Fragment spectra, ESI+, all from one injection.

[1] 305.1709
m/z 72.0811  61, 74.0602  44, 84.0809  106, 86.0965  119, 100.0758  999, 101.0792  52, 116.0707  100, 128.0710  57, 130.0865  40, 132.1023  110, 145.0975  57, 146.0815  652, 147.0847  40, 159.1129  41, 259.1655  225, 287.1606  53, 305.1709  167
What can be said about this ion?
Likely formula C13H24N2O6 ([M+H]+, ion C13H25N2O6+). Class: Carboxylic acids and derivatives. Observed at 1.0 min.
Structure candidates for C13H24N2O6 [M+H]+, most likely first: CCC(C)C(NC(=O)C(NC(C)C(=O)O)C(C)O)C(=O)O (in silico), p=0.05; CCC(C)C(NC(=O)C(C)NC(C(=O)O)C(C)O)C(=O)O (in silico), p=0.05; other, p=0.90
Annotated peaks: 72.0811 C4H10N+; 74.0602 C3H8NO+; 84.0809 C5H10N+; 86.0965 C5H12N+; 100.0758 C5H10NO+; 116.0707 C5H10NO2+; 128.0710 C6H10NO2+; 130.0865 C6H12NO2+; 132.1023 C6H14NO2+; 145.0975 C6H13N2O2+; 146.0815 C6H12NO3+; 159.1129 C7H15N2O2+; 259.1655 C12H23N2O4+; 287.1606 C13H23N2O5+; 305.1709 precursor

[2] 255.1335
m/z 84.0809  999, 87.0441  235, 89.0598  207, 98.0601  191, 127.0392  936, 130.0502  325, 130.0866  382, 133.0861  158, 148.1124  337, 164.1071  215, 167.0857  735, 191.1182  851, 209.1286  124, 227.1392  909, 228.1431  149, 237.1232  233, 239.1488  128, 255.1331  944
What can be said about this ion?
Ion formula C12H19N2O4+; adduct and structure open. Class: Carboxylic acids and derivatives. Observed at 0.6 min.
Annotated peaks: 84.0809 C5H10N+; 87.0441 C4H7O2+; 89.0598 C4H9O2+; 98.0601 C5H8NO+; 127.0392 C6H7O3+; 130.0502 C5H8NO3+; 130.0866 C6H12NO2+; 133.0861 C6H13O3+; 148.1124 C10H14N+; 164.1071 C10H14NO+; 191.1182 C11H15N2O+; 209.1286 C11H17N2O2+; 227.1392 C11H19N2O3+; 237.1232 C12H17N2O3+; 255.1331 precursor

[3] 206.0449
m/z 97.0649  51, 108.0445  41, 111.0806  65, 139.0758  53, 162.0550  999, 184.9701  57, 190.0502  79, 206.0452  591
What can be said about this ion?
Ion formula C10H8NO4+; adduct and structure open. Observed at 0.7 min.
Annotated peaks: 108.0445 C6H6NO+; 162.0550 C9H8NO2+; 206.0452 precursor

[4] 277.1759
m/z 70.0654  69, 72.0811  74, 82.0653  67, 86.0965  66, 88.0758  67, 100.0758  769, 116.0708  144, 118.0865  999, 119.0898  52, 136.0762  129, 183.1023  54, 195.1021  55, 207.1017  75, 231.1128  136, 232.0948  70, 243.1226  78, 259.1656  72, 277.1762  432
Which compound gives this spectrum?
Likely formula C12H24N2O5 ([M+H]+, ion C12H25N2O5+). Class: Carboxylic acids and derivatives. Observed at 0.8 min.
Annotated peaks: 70.0654 C4H8N+; 72.0811 C4H10N+; 82.0653 C5H8N+; 86.0965 C5H12N+; 88.0758 C4H10NO+; 100.0758 C5H10NO+; 116.0708 C5H10NO2+; 118.0865 C5H12NO2+; 136.0762 C8H10NO+; 183.1023 C10H15O3+; 195.1021 C11H15O3+; 259.1656 C12H23N2O4+; 277.1762 precursor

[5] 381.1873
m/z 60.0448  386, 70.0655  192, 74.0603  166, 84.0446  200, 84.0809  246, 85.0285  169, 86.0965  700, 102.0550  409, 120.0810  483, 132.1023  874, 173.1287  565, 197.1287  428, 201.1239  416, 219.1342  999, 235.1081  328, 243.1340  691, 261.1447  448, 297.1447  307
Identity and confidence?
Likely formula C15H28N2O9 ([M+H]+, ion C15H29N2O9+). Class: Carboxylic acids and derivatives. Observed at 1.1 min.
Annotated peaks: 60.0448 C2H6NO+; 70.0655 C4H8N+; 74.0603 C3H8NO+; 84.0446 C4H6NO+; 84.0809 C5H10N+; 85.0285 C4H5O2+; 86.0965 C5H12N+; 102.0550 C4H8NO2+; 120.0810 C8H10N+; 132.1023 C6H14NO2+; 173.1287 C8H17N2O2+; 197.1287 C10H17N2O2+; 201.1239 C9H17N2O3+; 219.1342 C9H19N2O4+; 235.1081 C12H15N2O3+; 243.1340 C11H19N2O4+; 261.1447 C11H21N2O5+; 297.1447 C14H21N2O5+

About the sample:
Species: Homo sapiens
Instrument: Q Exactive
Study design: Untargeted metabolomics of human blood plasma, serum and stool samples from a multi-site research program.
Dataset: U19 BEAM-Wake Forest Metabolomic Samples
Tags: Serum, Plasma, Fecal
MassIVE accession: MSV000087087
